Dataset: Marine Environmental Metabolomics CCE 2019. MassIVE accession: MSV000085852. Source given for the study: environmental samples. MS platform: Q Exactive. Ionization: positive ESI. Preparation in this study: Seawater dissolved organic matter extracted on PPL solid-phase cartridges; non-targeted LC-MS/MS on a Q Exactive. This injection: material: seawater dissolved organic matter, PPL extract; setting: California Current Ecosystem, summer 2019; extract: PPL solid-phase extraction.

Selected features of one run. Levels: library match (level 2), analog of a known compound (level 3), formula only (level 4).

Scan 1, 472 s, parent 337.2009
strong (>30%): 151.0753 [C9H11O2+ (C10H18O3 lost)] 235.1328 [C14H19O3+ (C5H10O2 lost)] 337.2008 [C19H29O5+ precursor]
medium (5-30%): 97.0289 [C5H5O2+] 107.0859 [C8H11+] 109.0652 [C7H9O+] 119.0859 [C9H11+] 121.1013 [C9H13+] 123.0807 [C8H11O+] 133.1014 [C10H13+] 145.1011 157.1012 [C12H13+ (C7H16O5 lost)] 159.1168 [C12H15+ (C7H14O5 lost)] 161.0959 [C11H13O+ (C8H16O4 lost)] 171.1169 [C13H15+ (C6H14O5 lost)] 173.0965 175.1120 [C12H15O+ (C7H14O4 lost)] 189.1275 [C13H17O+ (C6H12O4 lost)] 199.1118 203.1058 207.1379 [C13H19O2+ (C6H10O3 lost)] 213.1274 217.1225 [C14H17O2+ (C5H12O3 lost)] 231.1020 231.1374 [C15H19O2+ (C4H10O3 lost)] 241.1217 245.1169 259.1333 [C16H19O3+ (C3H10O2 lost)] 273.1487 [C17H21O3+ (C2H8O2 lost)] 287.1282 291.1590 [C17H23O4+ (C2H6O lost)] 301.1431 305.1385 305.1749 [C18H25O4+ (CH4O lost)] 319.1534 319.1906 [C19H27O4+ (H2O lost)]
Interpretation: Composition C19H29O5+; not identified further.

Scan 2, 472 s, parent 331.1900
strong (>30%): 331.1895 [C20H27O4+ precursor]
medium (5-30%): 107.0861 [C8H11+] 119.0858 [C9H11+] 133.1012 [C10H13+ (C10H14O4 lost)] 135.0810 [C9H11O+ (C11H16O3 lost)] 143.0854 [C11H11+ (C9H16O4 lost)] 145.1013 147.0805 [C10H11O+ (C10H16O3 lost)] 157.1012 [C12H13+ (C8H14O4 lost)] 159.1171 [C12H15+ (C8H12O4 lost)] 169.1013 [C13H13+ (C7H14O4 lost)] 171.1172 [C13H15+ (C7H12O4 lost)] 173.0960 177.0895 183.1169 [C14H15+ (C6H12O4 lost)] 185.1325 [C14H17+ (C6H10O4 lost)] 197.1329 [C15H17+ (C5H10O4 lost)] 211.1124 [C15H15O+ (C5H12O3 lost)] 211.1478 [C16H19+ (C4H8O4 lost)] 225.1277 [C16H17O+ (C4H10O3 lost)] 229.1216 239.1437 [C17H19O+ (C3H8O3 lost)] 243.1377 [C16H19O2+ (C4H8O2 lost)] 253.1223 [C17H17O2+ (C3H10O2 lost)] 257.1167 257.1534 [C17H21O2+ (C3H6O2 lost)] 267.1381 [C18H19O2+ (C2H8O2 lost)] 267.1743 [C19H23O+ (CH2O2 + H2O lost)] 271.1341 [C17H19O3+ (C3H8O lost)] 271.1684 285.1492 [C18H21O3+ (C2H6O lost)] 285.1853 [C19H25O2+ (CH2O2 lost)] 295.1697 [C20H23O2+ (2 H2O lost)] 313.1445 313.1804 [C20H25O3+ (H2O lost)]
weak (<5%): 93.0706 [C7H9+]
Interpretation: Composition C20H27O4+; not identified further.

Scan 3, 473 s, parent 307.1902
strong (>30%): 289.1798 [C18H25O3+ (H2O lost)] 307.1903 [C18H27O4+ precursor]
medium (5-30%): 95.0860 [C7H11+] 99.0446 [C5H7O2+] 105.0703 [C8H9+] 107.0858 [C8H11+] 109.1015 [C8H13+ (C10H14O4 lost)] 112.1126 119.0859 [C9H11+ (C9H16O4 lost)] 133.1014 [C10H13+ (C8H14O4 lost)] 135.0804 [C9H11O+ (C9H16O3 lost)] 137.0962 [C9H13O+ (C9H14O3 lost)] 145.1012 155.0704 [C8H11O3+ (C10H16O lost)] 159.1170 [C12H15+ (C6H12O4 lost)] 173.0960 173.1325 [C13H17+ (C5H10O4 lost)] 175.1117 [C12H15O+ (C6H12O3 lost)] 187.1116 [C13H15O+ (C5H12O3 lost)] 189.1274 [C13H17O+ (C5H10O3 lost)] 191.1066 [C12H15O2+ (C6H12O2 lost)] 201.1274 [C14H17O+ (C4H10O3 lost)] 215.1068 219.1376 [C14H19O2+ (C4H8O2 lost)] 229.1223 [C15H17O2+ (C3H10O2 lost)] 229.1584 [C16H21O+ (C2H6O3 lost)] 231.1381 [C15H19O2+ (C3H8O2 lost)] 233.1168 [C14H17O3+ (C4H10O lost)] 243.1376 [C16H19O2+ (C2H8O2 lost)] 243.1750 [C17H23O+ (CH2O2 + H2O lost)] 247.1326 [C15H19O3+ (C3H8O lost)] 247.1691 [C16H23O2+ (C2H4O2 lost)] 249.1483 [C15H21O3+ (C3H6O lost)] 261.1483 [C16H21O3+ (C2H6O lost)] 271.1694 [C18H23O2+ (2 H2O lost)] 289.1440
Interpretation: Composition C18H27O4+; not identified further.

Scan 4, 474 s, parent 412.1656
strong (>30%): 107.0495 [C7H7O+ hydroxybenzyl] 278.1287 [C17H16N3O+ (piece *Nc1ncc(-c2ccc(O)cc2)nc1Cc1ccccc1)] 412.1655 [C25H22N3O3+ precursor]
medium (5-30%): 91.0547 [C7H7+ benzyl/tropylium] 200.0818 [C11H10N3O+] 261.1021 [C17H13N2O+ (piece *c1ncc(-c2ccc(O)cc2)nc1Cc1ccccc1)] 288.1130 [C18H14N3O+ (C7H8O2 lost)]
Interpretation: C25H21N3O3, seen as [M+H]+. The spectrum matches Coelenteramide, O=C(Cc1ccc(O)cc1)Nc1ncc(-c2ccc(O)cc2)nc1Cc1ccccc1 (MSI level 2).

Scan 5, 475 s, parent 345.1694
strong (>30%): 299.1644 [C19H23O3+ (CH2O2 lost)] 327.1598 [C20H23O4+ (H2O lost)] 345.1695 [C20H25O5+ precursor]
medium (5-30%): 93.0705 [C7H9+] 95.0859 [C7H11+] 105.0701 [C8H9+] 107.0858 [C8H11+] 109.0651 [C7H9O+] 119.0859 [C9H11+] 123.0803 [C8H11O+] 133.1016 [C10H13+] 143.0855 [C11H11+] 145.1015 147.0800 [C10H11O+ (C10H14O4 lost)] 157.1011 [C12H13+ (C8H12O5 lost)] 161.0959 [C11H13O+ (C9H12O4 lost)] 171.1172 [C13H15+ (C7H10O5 lost)] 173.0963 183.1168 [C14H15+ (C6H10O5 lost)] 185.1325 [C14H17+ (C6H8O5 lost)] 187.1115 [C13H15O+ (C7H10O4 lost)] 197.1319 [C15H17+ (C5H8O5 lost)] 199.1114 [C14H15O+ (C6H10O4 lost)] 211.1117 [C15H15O+ (C5H10O4 lost)] 225.1275 [C16H17O+ (C4H8O4 lost)] 229.1224 [C15H17O2+ (C5H8O3 lost)] 239.1426 [C17H19O+ (C3H6O4 lost)] 253.1232 [C17H17O2+ (C3H8O3 lost)] 253.1584 [C18H21O+ (C2H4O4 lost)] 257.1538 [C17H21O2+ (C3H4O3 lost)] 267.1384 [C18H19O2+ (C2H6O3 lost)] 271.1703 [C18H23O2+ (C2H2O3 lost)] 281.1537 [C19H21O2+ (CH2O2 + H2O lost)] 285.1487 [C18H21O3+ (C2H4O2 lost)] 309.1487 [C20H21O3+ (2 H2O lost)] 327.1955
Interpretation: Composition C20H25O5+; not identified further.

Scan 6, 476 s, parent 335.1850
strong (>30%): 97.0289 [C5H5O2+] 159.1170 [C12H15+ (C7H12O5 lost)] 171.1167 [C13H15+ (C6H12O5 lost)] 205.1225 [C13H17O2+ (C6H10O3 lost)] 215.1064 [C14H15O2+ (C5H12O3 lost)] 233.1170 [C14H17O3+ (C5H10O2 lost)] 257.1538 [C17H21O2+ (C2H6O3 lost)] 271.1696 [C18H23O2+ (CH2O2 + H2O lost)] 289.1794 [C18H25O3+ (CH2O2 lost)] 299.1645 [C19H23O3+ (2 H2O lost)] 317.1748 [C19H25O4+ (H2O lost)] 335.1855 [C19H27O5+ precursor]
medium (5-30%): 107.0859 [C8H11+] 119.0860 [C9H11+] 123.0808 [C8H11O+] 133.1013 [C10H13+] 145.1011 149.0598 [C9H9O2+ (C10H18O3 lost)] 157.1012 [C12H13+ (C7H14O5 lost)] 173.0964 173.1324 [C13H17+ (C6H10O5 lost)] 187.1119 [C13H15O+ (C6H12O4 lost)] 201.1271 [C14H17O+ (C5H10O4 lost)] 215.1425 [C15H19O+ (C4H8O4 lost)] 219.1020 [C13H15O3+ (C6H12O2 lost)] 229.1228 [C15H17O2+ (C4H10O3 lost)] 229.1581 243.1377 [C16H19O2+ (C3H8O3 lost)] 257.1176 [C16H17O3+ (C3H10O2 lost)] 261.1460 271.1340 [C17H19O3+ (C2H8O2 lost)] 275.1278 [C16H19O4+ (C3H8O lost)] 275.1643 [C17H23O3+ (C2H4O2 lost)] 289.1436 [C17H21O4+ (C2H6O lost)] 303.1591 [C18H23O4+ (CH4O lost)] 317.1380
Interpretation: Composition C19H27O5+; not identified further.

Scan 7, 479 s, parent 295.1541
strong (>30%): 81.0705 [C6H9+] 85.0654 [C5H9O+] 107.0860 [C8H11+ (C8H12O5 lost)] 119.0859 [C9H11+ (C7H12O5 lost)] 121.1014 [C9H13+ (C7H10O5 lost)] 133.1014 [C10H13+ (C6H10O5 lost)] 145.1012 147.0804 [C10H11O+ (C6H12O4 lost)] 147.1169 [C11H15+ (C5H8O5 lost)] 157.1012 [C12H13+ (C4H10O5 lost)] 159.1166 [C12H15+ (C4H8O5 lost)] 161.0963 [C11H13O+ (C5H10O4 lost)] 171.1170 [C13H15+ (C3H8O5 lost)] 175.0758 [C11H11O2+ (C5H12O3 lost)] 175.1118 [C12H15O+ (C4H8O4 lost)] 189.0914 [C12H13O2+ (C4H10O3 lost)] 189.1274 [C13H17O+ (C3H6O4 lost)] 197.0808 [C10H13O4+ (C6H10O lost)] 203.1066 [C13H15O2+ (C3H8O3 lost)] 217.1223 [C14H17O2+ (C2H6O3 lost)] 221.1164 221.9915 231.1024 [C14H15O3+ (C2H8O2 lost)] 231.1378 [C15H19O2+ (CH2O2 + H2O lost)] 235.0960 [C13H15O4+ (C3H8O lost)] 235.1320 245.1175 [C15H17O3+ (CH6O2 lost)] 249.1467 259.1343 [C16H19O3+ (2 H2O lost)] 263.1280 [C15H19O4+ (CH4O lost)] 277.1441 [C16H21O4+ (H2O lost)] 277.1803 295.1555 [C16H23O5+ precursor]
medium (5-30%): 109.0652 [C7H9O+ (C9H14O4 lost)] 149.0963 [C10H13O+ (C6H10O4 lost)] 217.0872 [C13H13O3+ (C3H10O2 lost)]
Interpretation: Likely formula C16H22O5 ([M+H]+, ion C16H23O5+).

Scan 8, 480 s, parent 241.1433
strong (>30%): 107.0859 [C8H11+ (C5H10O4 lost)] 121.1014 [C9H13+ (C4H8O4 lost)] 125.0963 [C8H13O+ (C5H8O3 lost)] 135.1169 [C10H15+ (C3H6O4 lost)] 163.1118 [C11H15O+ (C2H6O3 lost)] 181.1222 [C11H17O2+ (C2H4O2 lost)] 205.1223 [C13H17O2+ (2 H2O lost)] 223.1324 [C13H19O3+ (H2O lost)] 241.1439 [C13H21O4+ precursor]
medium (5-30%): 81.0704 [C6H9+ (C7H12O4 lost)] 93.0703 [C7H9+ (C6H12O4 lost)] 95.0860 [C7H11+ (C6H10O4 lost)] 105.0704 [C8H9+ (C5H12O4 lost)] 109.1015 [C8H13+ (C5H8O4 lost)] 119.0858 [C9H11+ (C4H10O4 lost)] 123.0806 [C8H11O+ (C5H10O3 lost)] 133.1015 [C10H13+ (C3H8O4 lost)] 135.0811 [C9H11O+ (C4H10O3 lost)] 145.1013 153.0914 [C9H13O2+ (C4H8O2 lost)] 153.1273 [C10H17O+ (C3H4O3 lost)] 159.1168 [C12H15+ (CH6O4 lost)] 161.0960 [C11H13O+ (C2H8O3 lost)] 165.0910 [C10H13O2+ (C3H8O2 lost)] 167.0707 [C9H11O3+ (C4H10O lost)] 169.0863 [C9H13O3+ (C4H8O lost)] 177.1274 [C12H17O+ (CH2O2 + H2O lost)] 179.1068 [C11H15O2+ (C2H6O2 lost)] 195.1384 [C12H19O2+ (CH2O2 lost)] 209.1167 [C12H17O3+ (CH4O lost)] 223.1121
weak (<5%): 79.0548 [C6H7+ (C7H14O4 lost)] 99.0445 [C5H7O2+ (C8H14O2 lost)] 139.0757 [C8H11O2+ (C5H10O2 lost)] 149.1327 [C11H17+ (C2H4O4 lost)] 213.1270
Interpretation: Likely formula C13H20O4 ([M+H]+, ion C13H21O4+).

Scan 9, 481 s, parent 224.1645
strong (>30%): 206.1540 [C13H20NO+ (H2O lost)] 224.1645 [C13H22NO2+ precursor]
medium (5-30%): 164.1069 [C10H14NO+ (C3H8O lost)]
weak (<5%): 136.0756 [C8H10NO+ (C5H12O lost)] 150.0911 [C9H12NO+ (C4H10O lost)] 152.1071 [C9H14NO+ (C4H8O lost)] 163.0992 178.1224 [C11H16NO+ (C2H6O lost)]
Interpretation: Likely formula C13H21NO2 ([M+H]+, ion C13H22NO2+).

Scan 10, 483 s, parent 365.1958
strong (>30%): 81.0706 [C6H9+] 93.0704 [C7H9+] 95.0861 [C7H11+] 105.0704 [C8H9+] 107.0858 [C8H11+] 119.0857 [C9H11+] 121.1012 [C9H13+] 123.0805 [C8H11O+] 131.0859 [C10H11+] 133.1013 [C10H13+] 135.0807 [C9H11O+] 145.1015 157.1012 [C12H13+] 159.1167 [C12H15+] 171.1168 [C13H15+ (C7H14O6 lost)] 187.1116 [C13H15O+ (C7H14O5 lost)] 199.1116 [C14H15O+ (C6H14O5 lost)] 203.1065 [C13H15O2+ (C7H14O4 lost)] 217.1228 [C14H17O2+ (C6H12O4 lost)] 227.1071 227.1438 [C16H19O+ (C4H10O5 lost)] 241.1584 [C17H21O+ (C3H8O5 lost)] 245.1169 [C15H17O3+ (C5H12O3 lost)] 269.1541 [C18H21O2+ (C2H8O4 lost)] 273.1850 [C18H25O2+ (C2H4O4 lost)] 283.1693 [C19H23O2+ (CH6O4 lost)] 287.1282 [C17H19O4+ (C3H10O2 lost)] 287.1639 [C18H23O3+ (C2H6O3 lost)] 301.1798 [C19H25O3+ (CH2O2 + H2O lost)] 329.1753 [C20H25O4+ (2 H2O lost)] 330.1785 335.2351 347.1482 347.1857 [C20H27O5+ (H2O lost)] 348.1885 365.1971 [C20H29O6+ precursor]
Interpretation: Likely formula C20H28O6 ([M+H]+, ion C20H29O6+).

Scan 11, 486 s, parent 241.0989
strong (>30%): 135.1170 [C10H15+ (C3H3ClO2 lost)] 241.0993 [C13H18ClO2+ precursor]
medium (5-30%): 107.0859 [C8H11+ (C5H7ClO2 lost)] 119.0856 [C9H11+ (C4H7ClO2 lost)] 121.0652 [C8H9O+ (C5H9ClO lost)] 121.1014 [C9H13+ (C4H5ClO2 lost)] 135.0806 [C9H11O+ (C4H7ClO lost)] 137.0963 [C9H13O+ (C4H5ClO lost)] 159.1169 [C12H15+ (CH3ClO2 lost)] 161.1324 [C12H17+ (CHClO2 lost)] 163.1118 [C11H15O+ (C2H3ClO lost)] 177.1273 [C12H17O+ (CHClO lost)] 187.1117 [C13H15O+ (H3ClO lost)] 199.0889 [C11H16ClO+ (C2H2O lost)] 205.1223 [C13H17O2+ (HCl lost)] 223.0888 [C13H16ClO+ (H2O lost)]
weak (<5%): 91.0547 [C7H7+ (C6H11ClO2 lost)] 93.0703 [C7H9+ (C6H9ClO2 lost)] 95.0861 [C7H11+ (C6H7ClO2 lost)] 105.0703 [C8H9+ (C5H9ClO2 lost)] 125.0962 [C8H13O+ (C5H5ClO lost)] 131.0856 [C10H11+ (C3H7ClO2 lost)] 133.1013 [C10H13+ (C3H5ClO2 lost)] 141.0465 [C8H10Cl+ (C5H8O2 lost)] 145.1015 149.0962 [C10H13O+ (C3H5ClO lost)] 155.0621 [C9H12Cl+ (C4H6O2 lost)] 181.0880 181.1222 [C11H17O2+ (C2HCl lost)] 195.0935 [C12H16Cl+ (CH2O2 lost)] 197.1093 [C12H18Cl+ (CO2 lost)] 223.1304
Interpretation: Composition C13H18ClO2+; not identified further.

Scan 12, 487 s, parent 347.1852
strong (>30%): 145.1011 171.1167 [C13H15+ (C7H12O5 lost)] 269.1529 283.1697 [C19H23O2+ (CH2O2 + H2O lost)] 301.1801 [C19H25O3+ (CH2O2 lost)] 311.1644 [C20H23O3+ (2 H2O lost)] 329.1754 [C20H25O4+ (H2O lost)] 347.1856 [C20H27O5+ precursor]
medium (5-30%): 105.0703 [C8H9+] 107.0860 [C8H11+] 109.0651 [C7H9O+] 119.0859 [C9H11+] 133.1014 [C10H13+] 135.0805 [C9H11O+] 157.1013 [C12H13+ (C8H14O5 lost)] 159.0802 [C11H11O+ (C9H16O4 lost)] 159.1171 [C12H15+ (C8H12O5 lost)] 161.0956 [C11H13O+ (C9H14O4 lost)] 173.0962 173.1325 [C13H17+ (C7H10O5 lost)] 176.0734 183.1165 [C14H15+ (C6H12O5 lost)] 185.1330 [C14H17+ (C6H10O5 lost)] 187.1115 [C13H15O+ (C7H12O4 lost)] 199.1121 [C14H15O+ (C6H12O4 lost)] 213.1277 [C15H17O+ (C5H10O4 lost)] 227.1077 [C15H15O2+ (C5H12O3 lost)] 227.1429 [C16H19O+ (C4H8O4 lost)] 241.1223 [C16H17O2+ (C4H10O3 lost)] 241.1589 [C17H21O+ (C3H6O4 lost)] 255.1375 [C17H19O2+ (C3H8O3 lost)] 255.1739 [C18H23O+ (C2H4O4 lost)] 269.1226 287.1287 [C17H19O4+ (C3H8O lost)] 287.1645 [C18H23O3+ (C2H4O2 lost)] 301.1444 [C18H21O4+ (C2H6O lost)]
Interpretation: Composition C20H27O5+; not identified further.

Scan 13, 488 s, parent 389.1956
strong (>30%): 325.1799 [C21H25O3+ (CH2O2 + H2O lost)] 371.1852 [C22H27O5+ (H2O lost)] 389.1960 [C22H29O6+ precursor]
medium (5-30%): 93.0704 [C7H9+] 95.0861 [C7H11+] 105.0704 [C8H9+] 107.0859 [C8H11+] 109.0653 [C7H9O+] 119.0859 [C9H11+] 121.1011 [C9H13+] 123.0810 [C8H11O+] 133.1012 [C10H13+] 135.0808 [C9H11O+] 143.0857 [C11H11+] 145.1013 157.1009 [C12H13+] 159.0807 [C11H11O+] 161.0963 [C11H13O+] 171.1165 [C13H15+] 173.1331 [C13H17+] 183.1168 [C14H15+] 187.1119 [C13H15O+] 197.1330 [C15H17+ (C7H12O6 lost)] 199.1117 [C14H15O+ (C8H14O5 lost)] 203.1069 [C13H15O2+ (C9H14O4 lost)] 209.1334 [C16H17+ (C6H12O6 lost)] 211.1123 [C15H15O+ (C7H14O5 lost)] 215.1070 [C14H15O2+ (C8H14O4 lost)] 227.1430 [C16H19O+ (C6H10O5 lost)] 265.1596 [C19H21O+ (C3H8O5 lost)] 283.1337 [C18H19O3+ (C4H10O3 lost)] 283.1699 [C19H23O2+ (C3H6O4 lost)] 311.1642 [C20H23O3+ (C2H6O3 lost)] 329.1752 [C20H25O4+ (C2H4O2 lost)] 343.1905 [C21H27O4+ (CH2O2 lost)] 353.1748 [C22H25O4+ (2 H2O lost)]
Interpretation: Composition C22H29O6+; not identified further.

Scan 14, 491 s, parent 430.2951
strong (>30%): 96.0813 [C6H10N+] 112.0760 [C6H10NO+] 430.2953 [C26H40NO4+ precursor]
medium (5-30%): 79.0548 [C6H7+] 81.0341 [C5H5O+] 81.0579 81.0705 [C6H9+] 91.0548 [C7H7+] 93.0704 [C7H9+] 94.0656 [C6H8N+] 95.0497 [C6H7O+] 95.0860 [C7H11+] 105.0703 [C8H9+] 107.0859 [C8H11+] 108.0811 [C7H10N+] 109.0652 [C7H9O+] 109.1015 [C8H13+] 119.0858 [C9H11+] 121.0651 [C8H9O+] 121.1015 [C9H13+] 123.0808 [C8H11O+] 124.0760 [C7H10NO+] 126.0916 [C7H12NO+] 133.1012 [C10H13+] 135.0806 [C9H11O+] 145.1011 147.1169 [C11H15+] 159.1169 [C12H15+] 161.0958 [C11H13O+] 173.0963
weak (<5%): 97.0649 [C6H9O+] 149.0962 [C10H13O+] 161.1330 [C12H17+] 173.1325 [C13H17+] 394.2758 [C26H36NO2+ (2 H2O lost)] 412.2846 [C26H38NO3+ (H2O lost)]
Interpretation: Composition C26H40NO4+; not identified further.

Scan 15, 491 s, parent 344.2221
strong (>30%): 185.0962 [C13H13O+ (C8H17NO2 lost)] 344.2232 [C21H30NO3+ precursor]
medium (5-30%): 93.0703 [C7H9+] 95.0860 [C7H11+] 98.0607 [C5H8NO+] 98.9848 105.0704 [C8H9+] 107.0859 [C8H11+] 109.0652 [C7H9O+] 109.1016 [C8H13+] 119.0857 [C9H11+] 123.0808 [C8H11O+] 143.0108 143.0858 [C11H11+] 145.1011 147.1167 [C11H15+ (C10H15NO3 lost)] 157.1016 [C12H13+ (C9H17NO3 lost)] 161.0963 [C11H13O+ (C10H17NO2 lost)] 165.0911 [C10H13O2+ (C11H17NO lost)] 175.1117 [C12H15O+ (C9H15NO2 lost)] 202.1221 [C13H16NO+ (C8H14O2 lost)] 203.1063 [C13H15O2+ (C8H15NO lost)] 203.1435 [C14H19O+ (C7H11NO2 lost)] 217.1223 [C14H17O2+ (C7H13NO lost)] 231.1381 [C15H19O2+ (C6H11NO lost)] 245.1170 [C15H17O3+ (C6H13N lost)] 249.1482 [C15H21O3+ (C6H9N lost)] 267.1226 273.1630 277.1422 295.1181 295.1542 308.1548 309.1703 326.2127 [C21H28NO2+ (H2O lost)] 327.1434
Interpretation: Composition C21H30NO3+; not identified further.

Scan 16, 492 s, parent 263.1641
strong (>30%): 203.1067 [C13H15O2+ (C3H8O lost)] 263.1645 [C16H23O3+ precursor]
medium (5-30%): 105.0702 [C8H9+ (C8H14O3 lost)] 107.0859 [C8H11+ (C8H12O3 lost)] 119.0858 [C9H11+ (C7H12O3 lost)] 133.1014 [C10H13+ (C6H10O3 lost)] 135.0805 [C9H11O+ (C7H12O2 lost)] 145.1011 147.0805 [C10H11O+ (C6H12O2 lost)] 157.1011 [C12H13+ (C4H10O3 lost)] 159.1168 [C12H15+ (C4H8O3 lost)] 161.0961 [C11H13O+ (C5H10O2 lost)] 175.1117 [C12H15O+ (C4H8O2 lost)] 185.1323 [C14H17+ (C2H6O3 lost)] 189.0910 [C12H13O2+ (C4H10O lost)] 189.1277 [C13H17O+ (C3H6O2 lost)] 203.1431 [C14H19O+ (C2H4O2 lost)] 207.1013 217.1223 217.1575 245.1165 245.1535 [C16H21O2+ (H2O lost)]
weak (<5%): 81.0704 [C6H9+ (C10H14O3 lost)] 121.1013 [C9H13+ (C7H10O3 lost)] 131.0855 [C10H11+ (C6H12O3 lost)] 143.0855 [C11H11+ (C5H12O3 lost)] 147.1168 [C11H15+ (C5H8O3 lost)] 149.0960 [C10H13O+ (C6H10O2 lost)] 161.1323 [C12H17+ (C4H6O3 lost)] 173.1329 [C13H17+ (C3H6O3 lost)] 175.0756 [C11H11O2+ (C5H12O lost)] 185.0963 [C13H13O+ (C3H10O2 lost)] 199.1121 199.1483 [C15H19+ (CH2O2 + H2O lost)] 203.0695 227.1428 [C16H19O+ (2 H2O lost)]
Interpretation: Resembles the [M+H]+ spectrum of Damsin (C=C1C(=O)OC2C1CCC(C)C1CCC(=O)C12C, m/z 249.1485); the precursor differs by +CH2. (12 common, 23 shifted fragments) That gives C16H22O3 ([M+H]+). Treat the relationship as a lead only.

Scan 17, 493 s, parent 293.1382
strong (>30%): 105.0703 [C8H9+ (C8H12O5 lost)] 145.1013 151.0752 [C9H11O2+ (C7H10O3 lost)] 159.0804 [C11H11O+ (C5H10O4 lost)] 159.1169 [C12H15+ (C4H6O5 lost)] 161.0600 [C10H9O2+ (C6H12O3 lost)] 173.0962 187.1118 [C13H15O+ (C3H6O4 lost)] 201.0909 [C13H13O2+ (C3H8O3 lost)] 205.1226 [C13H17O2+ (C3H4O3 lost)] 215.1070 [C14H15O2+ (C2H6O3 lost)] 233.1170 [C14H17O3+ (C2H4O2 lost)] 243.1017 [C15H15O3+ (CH6O2 lost)] 261.1127 [C15H17O4+ (CH4O lost)] 275.1285 [C16H19O4+ (H2O lost)] 275.1647 293.1387 [C16H21O5+ precursor]
medium (5-30%): 83.0496 [C5H7O+] 107.0859 [C8H11+ (C8H10O5 lost)] 119.0860 [C9H11+ (C7H10O5 lost)] 123.0808 [C8H11O+ (C8H10O4 lost)] 133.1013 [C10H13+ (C6H8O5 lost)] 141.0547 [C7H9O3+ (C9H12O2 lost)] 173.1328 [C13H17+ (C3H4O5 lost)] 177.0908 [C11H13O2+ (C5H8O3 lost)] 191.1063 [C12H15O2+ (C4H6O3 lost)] 201.1273 [C14H17O+ (C2H4O4 lost)] 215.1420 219.1020 [C13H15O3+ (C3H6O2 lost)] 219.1376 [C14H19O2+ (C2H2O3 lost)] 229.1580 233.1526 247.1335 [C15H19O3+ (CH2O2 lost)] 247.1692 257.1530 261.1471
Interpretation: Composition C16H21O5+; not identified further.

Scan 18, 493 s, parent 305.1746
strong (>30%): 259.1692 [C17H23O2+ (CH2O2 lost)] 287.1642 [C18H23O3+ (H2O lost)] 305.1749 [C18H25O4+ precursor]
medium (5-30%): 107.0857 [C8H11+ (C10H14O4 lost)] 109.0650 [C7H9O+ (C11H16O3 lost)] 119.0857 [C9H11+ (C9H14O4 lost)] 133.1011 [C10H13+ (C8H12O4 lost)] 145.1015 151.0755 [C9H11O2+ (C9H14O2 lost)] 157.1012 [C12H13+ (C6H12O4 lost)] 159.1169 [C12H15+ (C6H10O4 lost)] 161.0961 [C11H13O+ (C7H12O3 lost)] 171.1168 [C13H15+ (C5H10O4 lost)] 173.0963 173.1324 [C13H17+ (C5H8O4 lost)] 185.0963 [C13H13O+ (C5H12O3 lost)] 185.1327 [C14H17+ (C4H8O4 lost)] 187.1116 [C13H15O+ (C5H10O3 lost)] 189.0909 [C12H13O2+ (C6H12O2 lost)] 199.1122 [C14H15O+ (C4H10O3 lost)] 199.1482 [C15H19+ (C3H6O4 lost)] 201.1281 [C14H17O+ (C4H8O3 lost)] 203.1071 [C13H15O2+ (C5H10O2 lost)] 213.1275 [C15H17O+ (C3H8O3 lost)] 217.1224 [C14H17O2+ (C4H8O2 lost)] 227.1067 [C15H15O2+ (C3H10O2 lost)] 227.1421 231.1012 [C14H15O3+ (C4H10O lost)] 231.1373 241.1586 [C17H21O+ (CH2O2 + H2O lost)] 245.1167 [C15H17O3+ (C3H8O lost)] 245.1533 [C16H21O2+ (C2H4O2 lost)] 247.1326 [C15H19O3+ (C3H6O lost)] 259.1328 [C16H19O3+ (C2H6O lost)] 269.1536 [C18H21O2+ (2 H2O lost)] 287.1285
Interpretation: Composition C18H25O4+; not identified further.
